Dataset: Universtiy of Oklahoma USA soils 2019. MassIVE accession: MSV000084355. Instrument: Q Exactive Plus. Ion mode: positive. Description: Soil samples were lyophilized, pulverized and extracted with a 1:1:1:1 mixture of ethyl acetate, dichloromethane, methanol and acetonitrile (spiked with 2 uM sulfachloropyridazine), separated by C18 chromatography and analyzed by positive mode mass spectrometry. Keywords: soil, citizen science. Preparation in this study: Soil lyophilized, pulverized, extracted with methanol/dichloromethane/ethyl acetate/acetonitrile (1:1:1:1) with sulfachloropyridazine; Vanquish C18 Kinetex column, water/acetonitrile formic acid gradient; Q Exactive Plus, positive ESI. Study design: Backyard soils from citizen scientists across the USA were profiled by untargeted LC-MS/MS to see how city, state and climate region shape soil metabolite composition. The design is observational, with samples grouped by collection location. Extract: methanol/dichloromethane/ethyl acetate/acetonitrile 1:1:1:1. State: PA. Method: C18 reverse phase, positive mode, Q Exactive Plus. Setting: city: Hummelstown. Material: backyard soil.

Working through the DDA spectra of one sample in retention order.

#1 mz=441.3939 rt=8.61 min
m=55.0550 h=33 C4H7+
m=57.0706 h=35 C4H9+
m=69.0705 h=52 C5H9+
m=71.0861 h=24 C5H11+
m=81.0704 h=28 C6H9+
m=83.0860 h=36 C6H11+
m=95.0859 h=36 C7H11+
m=97.1015 h=18 C7H13+
m=109.1013 h=19 C8H13+
m=441.3947 h=100 C27H53O4+ (precursor)
Call: C27H53O4+; most likely C27H52O4 as [M+H]+. No structure assigned. Class: Fatty Acyls.

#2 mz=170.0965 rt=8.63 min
m=92.0499 h=16 C6H6N+ loss of C6H6
m=93.0576 h=24 C6H7N+•
m=153.0701 h=1 C12H9+ loss of NH3
m=168.0803 h=1
m=170.0963 h=100 C12H12N+ (precursor)
Call: The ion is C12H12N+. Class: Benzene and substituted derivatives.

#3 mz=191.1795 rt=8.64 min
m=69.0706 h=21 C5H9+ loss of C9H14
m=83.0862 h=26 C6H11+ loss of C8H12
m=93.0701 h=41 C7H9+ loss of C7H14
m=95.0858 h=42 C7H11+ loss of C7H12
m=107.0858 h=47 C8H11+ loss of C6H12
m=109.1016 h=21 C8H13+ loss of C6H10
m=121.1013 h=60 C9H13+ loss of C5H10
m=135.1167 h=79 C10H15+ loss of C4H8
m=149.1322 h=22 C11H17+ loss of C3H6
m=191.1792 h=100 C14H23+ (precursor)
Call: The ion is C14H23+.

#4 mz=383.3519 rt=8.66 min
m=55.0550 h=51 C4H7+
m=57.0706 h=38 C4H9+
m=67.0548 h=50 C5H7+
m=69.0705 h=100 C5H9+
m=81.0704 h=73 C6H9+
m=83.0861 h=49 C6H11+
m=93.0702 h=38 C7H9+
m=95.0858 h=83 C7H11+
m=97.1014 h=68 C7H13+
m=109.1013 h=43 C8H13+
Call: The ion is C24H47O3+. Class: Fatty Acyls.

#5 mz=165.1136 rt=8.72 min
m=59.0610 h=14 C2H7N2+ loss of C6H6N2
m=66.0344 h=13 C4H4N+ loss of C4H9N3
m=83.0608 h=92 C4H7N2+ loss of C4H6N2
m=95.0861 h=4
m=107.0606 h=71 C6H7N2+ loss of C2H6N2
m=119.0493 h=14
m=124.0870 h=35 C6H10N3+ loss of C2H3N
m=147.0439 h=35
m=148.0867 h=84 C8H10N3+ loss of NH3
m=165.1135 h=100 C8H13N4+ (precursor)
Call: The ion is C8H13N4+.

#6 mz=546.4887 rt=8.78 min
m=60.0451 h=11 C2H6NO+
m=81.0703 h=9 C6H9+
m=93.0703 h=5 C7H9+
m=95.0858 h=20 C7H11+
m=109.1014 h=6 C8H13+
m=123.1168 h=4 C9H15+
m=137.1325 h=5 C10H17+
m=185.0808 h=10
m=528.4768 h=10 C35H62NO2+ loss of H2O
m=546.4879 h=100 C35H64NO3+ (precursor)
Call: Ion formula probably C35H64NO3+.

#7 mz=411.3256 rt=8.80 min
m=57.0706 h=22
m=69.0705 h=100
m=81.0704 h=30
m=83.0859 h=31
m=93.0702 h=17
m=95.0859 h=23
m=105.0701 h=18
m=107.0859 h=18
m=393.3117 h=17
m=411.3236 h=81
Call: No confident match or formula.

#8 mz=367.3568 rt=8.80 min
m=55.0549 h=44 C4H7+
m=57.0706 h=100 C4H9+
m=69.0704 h=72 C5H9+
m=71.0861 h=71 C5H11+
m=81.0704 h=49 C6H9+
m=83.0860 h=55 C6H11+
m=85.1016 h=44 C6H13+
m=93.0701 h=30 C7H9+
m=95.0859 h=49 C7H11+
m=97.1014 h=47 C7H13+
Call: Level 3: related to FA 18:1, with +C6H12 (+84.0939 Da). Formula C24H46O2, [M+H]+. Probably C6H12 more (longer chain); the site is not known.

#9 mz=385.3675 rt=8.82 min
m=55.0550 h=57 C4H7+
m=57.0705 h=99 C4H9+
m=69.0704 h=100 C5H9+
m=71.0861 h=93 C5H11+
m=81.0703 h=84 C6H9+
m=83.0860 h=84 C6H11+
m=85.1016 h=45 C6H13+
m=95.0857 h=71 C7H11+
m=97.1017 h=60 C7H13+
m=121.1014 h=42 C9H13+
Call: C24H49O3+; most likely C24H48O3 as [M+H]+. No structure assigned. Class: Fatty Acyls.

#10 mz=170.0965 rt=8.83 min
m=65.0392 h=1
m=92.0498 h=16 C6H6N+ loss of C6H6
m=93.0576 h=24 C6H7N+•
m=153.0703 h=2 C12H9+ loss of NH3
m=170.0963 h=100 C12H12N+ (precursor)
Call: The ion is C12H12N+. Class: Benzene and substituted derivatives.

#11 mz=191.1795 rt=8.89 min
m=69.0703 h=19 C5H9+ loss of C9H14
m=79.0546 h=19 C6H7+ loss of C8H16
m=81.0704 h=20 C6H9+ loss of C8H14
m=93.0703 h=53 C7H9+ loss of C7H14
m=95.0859 h=45 C7H11+ loss of C7H12
m=107.0858 h=53 C8H11+ loss of C6H12
m=109.1015 h=23 C8H13+ loss of C6H10
m=121.1012 h=51 C9H13+ loss of C5H10
m=135.1168 h=84 C10H15+ loss of C4H8
m=191.1794 h=100 C14H23+ (precursor)
Call: The ion is C14H23+.

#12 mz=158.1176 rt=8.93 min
m=56.0502 h=40 C3H6N+ loss of C5H10O2
m=57.0706 h=15 C4H9+ loss of C4H7NO2
m=69.0705 h=18 C5H9+ loss of C3H7NO2
m=70.0657 h=16 C4H8N+ loss of C4H8O2
m=86.0969 h=50 C5H12N+ loss of C3H4O2
m=87.0557 h=7
m=102.0552 h=22 C4H8NO2+ loss of C4H8
m=102.0918 h=27 C5H12NO+ loss of C3H4O
m=112.1123 h=100 C7H14N+ loss of CH2O2
m=158.1177 h=25 C8H16NO2+ (precursor)
Call: C8H16NO2+; most likely C8H15NO2 as [M+H]+. No structure assigned.
Ranked candidates for C8H15NO2 [M+H]+: 2-(ethenylamino)-4-methylpentanoic acid, C=CNC(CC(C)C)C(=O)O, p=13%; 2-methyl-4-(2-methylpropyl)-1,3-oxazolidin-5-one, CC(C)CC1NC(C)OC1=O, p=4%; other, p=83%
